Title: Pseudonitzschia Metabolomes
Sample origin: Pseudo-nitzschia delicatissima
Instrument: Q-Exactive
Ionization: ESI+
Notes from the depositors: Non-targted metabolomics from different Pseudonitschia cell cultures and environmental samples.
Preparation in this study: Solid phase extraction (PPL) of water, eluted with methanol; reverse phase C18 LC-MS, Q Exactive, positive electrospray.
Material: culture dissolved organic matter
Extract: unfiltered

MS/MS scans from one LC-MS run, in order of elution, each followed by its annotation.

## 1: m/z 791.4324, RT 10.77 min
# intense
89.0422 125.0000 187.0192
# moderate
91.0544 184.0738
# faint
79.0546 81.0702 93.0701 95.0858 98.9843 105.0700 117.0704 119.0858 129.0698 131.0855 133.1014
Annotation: No confident match or formula.

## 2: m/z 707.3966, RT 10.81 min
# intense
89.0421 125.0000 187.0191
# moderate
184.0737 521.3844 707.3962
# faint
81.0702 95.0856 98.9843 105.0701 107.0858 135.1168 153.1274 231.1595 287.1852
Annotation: No confident match or formula.

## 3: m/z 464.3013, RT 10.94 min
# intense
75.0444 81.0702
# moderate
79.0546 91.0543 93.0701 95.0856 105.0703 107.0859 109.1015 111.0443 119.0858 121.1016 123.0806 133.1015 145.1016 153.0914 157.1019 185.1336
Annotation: Composition C26H42NO6+; not identified further. Estimated probability 0.90.
Assigned peaks: 75.0444 = C3H7O2+; 79.0546 = C6H7+; 81.0702 = C6H9+; 91.0543 = C7H7+; 93.0701 = C7H9+; 95.0856 = C7H11+; 105.0703 = C8H9+; 107.0859 = C8H11+; 109.1015 = C8H13+; 111.0443 = C6H7O2+; 119.0858 = C9H11+; 121.1016 = C9H13+; 123.0806 = C8H11O+; 133.1015 = C10H13+; 145.1016 = C11H13+; 153.0914 = C9H13O2+; 157.1019 = C12H13+; 185.1336 = C14H17+

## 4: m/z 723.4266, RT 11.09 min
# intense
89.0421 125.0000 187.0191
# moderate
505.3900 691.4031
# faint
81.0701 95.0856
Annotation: Unassigned.

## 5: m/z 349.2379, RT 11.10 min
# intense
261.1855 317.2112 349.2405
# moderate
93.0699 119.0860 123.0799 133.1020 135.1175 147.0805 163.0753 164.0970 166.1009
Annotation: Unassigned.

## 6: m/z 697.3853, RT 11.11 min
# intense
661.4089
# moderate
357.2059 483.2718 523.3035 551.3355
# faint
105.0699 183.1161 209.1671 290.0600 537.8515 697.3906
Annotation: Unassigned.

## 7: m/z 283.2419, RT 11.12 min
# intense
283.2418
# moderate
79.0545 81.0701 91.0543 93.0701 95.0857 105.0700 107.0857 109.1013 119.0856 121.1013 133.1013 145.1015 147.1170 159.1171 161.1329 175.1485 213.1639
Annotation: Composition C21H31+; not identified further. Estimated probability 0.95.
Assigned peaks: 79.0545 = C6H7+; 81.0701 = C6H9+; 91.0543 = C7H7+; 93.0701 = C7H9+; 95.0857 = C7H11+; 105.0700 = C8H9+; 107.0857 = C8H11+; 109.1013 = C8H13+; 119.0856 = C9H11+; 121.1013 = C9H13+; 133.1013 = C10H13+; 145.1015 = C11H13+; 147.1170 = C11H15+; 159.1171 = C12H15+; 161.1329 = C12H17+; 175.1485 = C13H19+; 213.1639 = C16H21+ (loss of C5H10); 283.2418 = C21H31+ (precursor)
Candidates for C21H34O2 [M+H-2H2O]+, with the chance of each: C=CC1CCC2C3C(O)CC4CC(O)CCC4(C)C3CCC12C (0.15); C=CC1CCC2C3CCC4CC(O)CCC4(C)C3CC(O)C12C (0.09); something else (0.76)

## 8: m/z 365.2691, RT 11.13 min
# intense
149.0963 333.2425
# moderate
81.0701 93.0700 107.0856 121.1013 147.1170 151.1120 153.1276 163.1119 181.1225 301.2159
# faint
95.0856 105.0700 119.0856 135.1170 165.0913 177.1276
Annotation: Composition C22H37O4+; not identified further. Estimated probability 1.00.
Assigned peaks: 81.0701 = C6H9+; 93.0700 = C7H9+; 105.0700 = C8H9+; 107.0856 = C8H11+; 119.0856 = C9H11+; 121.1013 = C9H13+; 147.1170 = C11H15+; 149.0963 = C10H13O+; 151.1120 = C10H15O+; 153.1276 = C10H17O+; 163.1119 = C11H15O+; 177.1276 = C12H17O+; 181.1225 = C11H17O2+; 301.2159 = C20H29O2+ (loss of C2H8O2); 333.2425 = C21H33O3+ (loss of CH4O)

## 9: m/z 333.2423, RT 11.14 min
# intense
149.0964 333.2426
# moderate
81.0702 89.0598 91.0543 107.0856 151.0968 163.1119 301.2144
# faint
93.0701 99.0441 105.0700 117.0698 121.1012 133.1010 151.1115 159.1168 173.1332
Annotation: Composition C21H33O3+; not identified further. Estimated probability 1.00.
Assigned peaks: 81.0702 = C6H9+; 91.0543 = C7H7+; 93.0701 = C7H9+; 99.0441 = C5H7O2+; 105.0700 = C8H9+; 107.0856 = C8H11+; 117.0698 = C9H9+; 121.1012 = C9H13+; 133.1010 = C10H13+; 149.0964 = C10H13O+; 151.1115 = C10H15O+; 159.1168 = C12H15+; 163.1119 = C11H15O+; 173.1332 = C13H17+; 333.2426 = C21H33O3+ (precursor)

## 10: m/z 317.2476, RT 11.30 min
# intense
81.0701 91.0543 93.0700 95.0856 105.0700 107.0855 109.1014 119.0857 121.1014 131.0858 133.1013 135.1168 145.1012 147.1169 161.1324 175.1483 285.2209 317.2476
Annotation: Composition C21H33O2+; not identified further. Estimated probability 1.00.
Assigned peaks: 81.0701 = C6H9+; 91.0543 = C7H7+; 93.0700 = C7H9+; 95.0856 = C7H11+; 105.0700 = C8H9+; 107.0855 = C8H11+; 109.1014 = C8H13+; 119.0857 = C9H11+; 121.1014 = C9H13+; 131.0858 = C10H11+; 133.1013 = C10H13+; 135.1168 = C10H15+; 145.1012 = C11H13+; 147.1169 = C11H15+; 161.1324 = C12H17+; 175.1483 = C13H19+; 285.2209 = C20H29O+ (loss of CH4O); 317.2476 = C21H33O2+ (precursor)

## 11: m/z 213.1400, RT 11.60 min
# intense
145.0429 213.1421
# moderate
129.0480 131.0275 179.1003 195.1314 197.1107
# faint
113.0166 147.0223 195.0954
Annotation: No annotation.

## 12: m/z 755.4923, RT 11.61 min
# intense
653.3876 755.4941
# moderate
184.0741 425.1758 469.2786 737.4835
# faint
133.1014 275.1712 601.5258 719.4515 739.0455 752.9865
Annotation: Unknown.

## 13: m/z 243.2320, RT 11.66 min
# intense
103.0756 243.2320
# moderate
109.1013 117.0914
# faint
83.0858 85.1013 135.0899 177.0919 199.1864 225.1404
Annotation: Ion C15H31O2+, likely [M+H]+ of C15H30O2; structure open. Estimated probability 0.99.
Assigned peaks: 83.0858 = C6H11+; 85.1013 = C6H13+; 103.0756 = C5H11O2+; 109.1013 = C8H13+; 117.0914 = C6H13O2+; 243.2320 = C15H31O2+ (precursor)
Candidates for C15H30O2 [M+H]+, with the chance of each: Methyl tetradecanoate, CCCCCCCCCCCCCC(=O)OC (0.49); Ethyl tridecanoate, CCCCCCCCCCCCC(=O)OCC (0.10); 8-methylnonyl 3-methylbutanoate, CC(C)CCCCCCCOC(=O)CC(C)C (0.07); something else (0.34)

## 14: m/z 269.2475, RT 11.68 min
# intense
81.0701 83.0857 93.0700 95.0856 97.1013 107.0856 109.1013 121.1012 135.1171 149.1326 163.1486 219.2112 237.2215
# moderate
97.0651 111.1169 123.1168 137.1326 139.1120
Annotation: Composition C17H33O2+; not identified further. Estimated probability 1.00.
Assigned peaks: 81.0701 = C6H9+; 83.0857 = C6H11+; 93.0700 = C7H9+; 95.0856 = C7H11+; 97.0651 = C6H9O+; 97.1013 = C7H13+; 107.0856 = C8H11+; 109.1013 = C8H13+; 111.1169 = C8H15+; 121.1012 = C9H13+; 123.1168 = C9H15+; 135.1171 = C10H15+; 137.1326 = C10H17+; 139.1120 = C9H15O+; 219.2112 = C16H27+ (loss of CH6O2); 237.2215 = C16H29O+ (loss of CH4O)
Candidates for C17H34O3 [M+H-H2O]+, with the chance of each: methyl 7-hydroxyhexadecanoate, CCCCCCCCCC(O)CCCCCC(=O)OC (0.07); methyl 10-hydroxyhexadecanoate, CCCCCCC(O)CCCCCCCCC(=O)OC (0.07); methyl 8-hydroxyhexadecanoate, CCCCCCCCC(O)CCCCCCC(=O)OC (0.06); methyl 6-hydroxyhexadecanoate, CCCCCCCCCCC(O)CCCCC(=O)OC (0.05); methyl 9-hydroxyhexadecanoate, CCCCCCCC(O)CCCCCCCC(=O)OC (0.03); something else (0.72)

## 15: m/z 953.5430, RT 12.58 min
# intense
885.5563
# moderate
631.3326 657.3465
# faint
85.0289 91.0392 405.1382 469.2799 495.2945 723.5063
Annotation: Unassigned.

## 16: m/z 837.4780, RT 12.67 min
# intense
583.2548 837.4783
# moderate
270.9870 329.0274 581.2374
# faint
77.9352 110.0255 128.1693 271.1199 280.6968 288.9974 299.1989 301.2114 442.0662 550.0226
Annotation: No annotation.

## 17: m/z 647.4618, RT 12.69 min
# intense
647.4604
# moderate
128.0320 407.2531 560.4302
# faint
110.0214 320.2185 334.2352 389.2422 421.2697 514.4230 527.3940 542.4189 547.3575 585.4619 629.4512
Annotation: Ion C35H64N2NaO7+, likely [M+Na]+ of C35H64N2O7; structure open. Class: Carboxylic acids and derivatives. Estimated probability 0.98.
Assigned peaks: 110.0214 = C3H5NNaO2+; 128.0320 = C3H7NNaO3+; 389.2422 = C20H34N2NaO4+; 421.2697 = C23H37N2O5+; 514.4230 = C31H57NNaO3+; 542.4189 = C32H57NNaO4+; 585.4619 = C34H62N2NaO4+ (loss of CH2O3); 629.4512 = C35H62N2NaO6+ (loss of H2O); 647.4604 = C35H64N2NaO7+ (precursor)
Candidates for C35H64N2O7 [M+Na]+, with the chance of each: CCCCC=CCCCCCCCC(=O)OC(CCCCCCCC)CCCCCCC(=O)NCC(=O)NC(CO)C(=O)O (0.22); CC(C)CCCCCCCC=CCCC(=O)OC(CCCCCCCCCC(C)C)CC(=O)NCC(=O)NC(CO)C(=O)O (in silico) (0.09); CCCCCC=CCCCCCCCC(=O)OC(CCCCCCC)CCCCCCC(=O)NCC(=O)NC(CO)C(=O)O (0.05); something else (0.64)
